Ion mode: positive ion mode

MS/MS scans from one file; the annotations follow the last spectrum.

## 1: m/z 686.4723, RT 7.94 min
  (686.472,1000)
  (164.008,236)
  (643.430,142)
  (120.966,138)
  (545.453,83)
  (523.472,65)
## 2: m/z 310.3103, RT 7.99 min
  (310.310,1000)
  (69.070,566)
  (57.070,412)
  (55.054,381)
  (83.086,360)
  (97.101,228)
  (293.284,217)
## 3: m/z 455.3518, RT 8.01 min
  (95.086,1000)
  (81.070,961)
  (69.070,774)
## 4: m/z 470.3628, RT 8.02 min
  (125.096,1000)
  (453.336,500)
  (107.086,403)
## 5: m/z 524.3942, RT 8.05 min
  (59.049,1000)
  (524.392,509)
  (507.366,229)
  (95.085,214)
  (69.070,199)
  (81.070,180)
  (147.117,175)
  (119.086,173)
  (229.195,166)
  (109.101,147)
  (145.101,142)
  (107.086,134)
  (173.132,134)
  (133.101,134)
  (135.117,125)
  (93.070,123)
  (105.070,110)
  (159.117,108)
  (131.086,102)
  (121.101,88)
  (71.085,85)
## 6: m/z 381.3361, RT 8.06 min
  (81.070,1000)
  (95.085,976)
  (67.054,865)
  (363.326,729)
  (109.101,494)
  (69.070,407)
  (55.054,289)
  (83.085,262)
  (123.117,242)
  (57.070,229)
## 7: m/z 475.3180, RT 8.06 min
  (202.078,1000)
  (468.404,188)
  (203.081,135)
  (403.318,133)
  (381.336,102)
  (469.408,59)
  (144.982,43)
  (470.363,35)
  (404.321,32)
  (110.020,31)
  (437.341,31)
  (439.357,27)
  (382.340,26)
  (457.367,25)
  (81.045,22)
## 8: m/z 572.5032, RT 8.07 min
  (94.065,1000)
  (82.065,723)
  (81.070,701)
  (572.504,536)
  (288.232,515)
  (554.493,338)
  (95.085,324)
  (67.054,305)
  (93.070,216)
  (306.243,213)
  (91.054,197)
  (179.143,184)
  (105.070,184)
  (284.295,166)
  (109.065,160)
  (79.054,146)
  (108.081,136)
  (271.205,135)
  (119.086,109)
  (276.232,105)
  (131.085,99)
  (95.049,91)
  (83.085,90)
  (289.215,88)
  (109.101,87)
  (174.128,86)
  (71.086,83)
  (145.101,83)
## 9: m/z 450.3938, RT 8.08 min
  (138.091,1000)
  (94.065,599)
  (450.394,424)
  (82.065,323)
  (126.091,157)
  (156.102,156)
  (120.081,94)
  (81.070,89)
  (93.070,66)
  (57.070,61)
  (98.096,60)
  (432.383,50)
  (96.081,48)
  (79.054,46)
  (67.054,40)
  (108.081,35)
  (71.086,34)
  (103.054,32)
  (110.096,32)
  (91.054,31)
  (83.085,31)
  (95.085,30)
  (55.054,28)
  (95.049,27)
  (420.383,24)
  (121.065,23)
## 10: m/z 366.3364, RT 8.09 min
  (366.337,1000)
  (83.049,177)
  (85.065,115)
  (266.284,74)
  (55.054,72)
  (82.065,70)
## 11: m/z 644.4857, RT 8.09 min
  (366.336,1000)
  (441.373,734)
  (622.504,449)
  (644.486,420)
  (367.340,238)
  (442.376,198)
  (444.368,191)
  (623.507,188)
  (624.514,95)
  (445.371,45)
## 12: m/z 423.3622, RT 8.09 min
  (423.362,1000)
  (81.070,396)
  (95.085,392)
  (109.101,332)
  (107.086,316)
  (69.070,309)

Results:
1 (686.4723): Ion C35H70NNaO8P+, likely [M+Na]+ of C35H70NO8P; structure open.
Peak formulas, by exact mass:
- m/z 686.472 precursor
- m/z 643.430 C33H65NaO8P+ (C2H5N lost)
- m/z 545.453 C33H62NaO4+
- m/z 523.472 C33H63O4+
- m/z 164.008 C2H8NNaO4P+
2 (310.3103): The ion is C20H40NO+.
Peak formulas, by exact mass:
- m/z 310.310 precursor
- m/z 293.284 C20H37O+ (NH3 lost)
- m/z 97.101 C7H13+
- m/z 83.086 C6H11+
- m/z 69.070 C5H9+
- m/z 57.070 C4H9+
- m/z 55.054 C4H7+
3 (455.3518): The ion is C30H47O3+.
Peak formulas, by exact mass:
- m/z 95.086 C7H11+
- m/z 81.070 C6H9+
- m/z 69.070 C5H9+
4 (470.3628): The ion is C30H48NO3+.
Peak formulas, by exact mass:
- m/z 453.336 C30H45O3+ (NH3 lost)
- m/z 125.096 C8H13O+
- m/z 107.086 C8H11+
5 (524.3942): The ion is C30H54NO6+.
Peak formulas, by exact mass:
- m/z 524.392 precursor
- m/z 229.195 C17H25+
- m/z 173.132 C13H17+
- m/z 159.117 C12H15+
- m/z 147.117 C11H15+
- m/z 145.101 C11H13+
- m/z 135.117 C10H15+
- m/z 133.101 C10H13+
- m/z 131.086 C10H11+
- m/z 121.101 C9H13+
- m/z 119.086 C9H11+
- m/z 109.101 C8H13+
- m/z 107.086 C8H11+
- m/z 105.070 C8H9+
- m/z 95.085 C7H11+
- m/z 93.070 C7H9+
- m/z 81.070 C6H9+
- m/z 71.085 C5H11+
- m/z 69.070 C5H9+
- m/z 59.049 C3H7O+
6 (381.3361): The ion is C24H45O3+.
Peak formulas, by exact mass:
- m/z 363.326 C24H43O2+ (H2O lost)
- m/z 123.117 C9H15+
- m/z 109.101 C8H13+
- m/z 95.085 C7H11+
- m/z 83.085 C6H11+
- m/z 81.070 C6H9+
- m/z 69.070 C5H9+
- m/z 67.054 C5H7+
- m/z 57.070 C4H9+
- m/z 55.054 C4H7+
7 (475.3180): The ion is C30H44NaO3+. Another ion of the same compound would help confirm this.
Peak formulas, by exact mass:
- m/z 202.078 C16H10+•
8 (572.5032): Tentative composition C37H66NO3+.
Peak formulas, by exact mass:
- m/z 572.504 precursor
- m/z 554.493 C37H64NO2+ (H2O lost)
- m/z 306.243 C19H32NO2+
- m/z 288.232 C19H30NO+
- m/z 284.295 C18H38NO+
- m/z 276.232 C18H30NO+
- m/z 271.205 C19H27O+
- m/z 179.143 C12H19O+
- m/z 174.128 C12H16N+
- m/z 145.101 C11H13+
- m/z 131.085 C10H11+
- m/z 119.086 C9H11+
- m/z 109.101 C8H13+
- m/z 109.065 C7H9O+
- m/z 108.081 C7H10N+
- m/z 105.070 C8H9+
- m/z 95.085 C7H11+
- m/z 95.049 C6H7O+
- m/z 94.065 C6H8N+
- m/z 93.070 C7H9+
- m/z 91.054 C7H7+
- m/z 83.085 C6H11+
- m/z 82.065 C5H8N+
- m/z 81.070 C6H9+
- m/z 79.054 C6H7+
- m/z 71.086 C5H11+
- m/z 67.054 C5H7+
9 (450.3938): The ion is C28H52NO3+. Another ion of the same compound would help confirm this.
Peak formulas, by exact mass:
- m/z 450.394 precursor
- m/z 432.383 C28H50NO2+ (H2O lost)
- m/z 156.102 C8H14NO2+
- m/z 138.091 C8H12NO+
- m/z 126.091 C7H12NO+
- m/z 120.081 C8H10N+
- m/z 98.096 C6H12N+
- m/z 96.081 C6H10N+
- m/z 94.065 C6H8N+
- m/z 93.070 C7H9+
- m/z 82.065 C5H8N+
- m/z 81.070 C6H9+
- m/z 79.054 C6H7+
- m/z 57.070 C4H9+
10 (366.3364): Tentative composition C23H44NO2+.
Peak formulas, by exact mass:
- m/z 366.337 precursor
- m/z 266.284 C18H36N+
- m/z 85.065 C5H9O+
- m/z 83.049 C5H7O+
- m/z 82.065 C5H8N+
- m/z 55.054 C4H7+
11 (644.4857): The ion is C37H67NNaO6+. Another ion of the same compound would help confirm this.
Peak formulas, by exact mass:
- m/z 644.486 precursor
- m/z 444.368 C25H50NO5+
- m/z 441.373 C30H49O2+
- m/z 366.336 C23H44NO2+
12 (423.3622): The ion is C30H47O+.
Peak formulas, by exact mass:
- m/z 423.362 precursor
- m/z 109.101 C8H13+
- m/z 107.086 C8H11+
- m/z 95.085 C7H11+
- m/z 81.070 C6H9+
- m/z 69.070 C5H9+
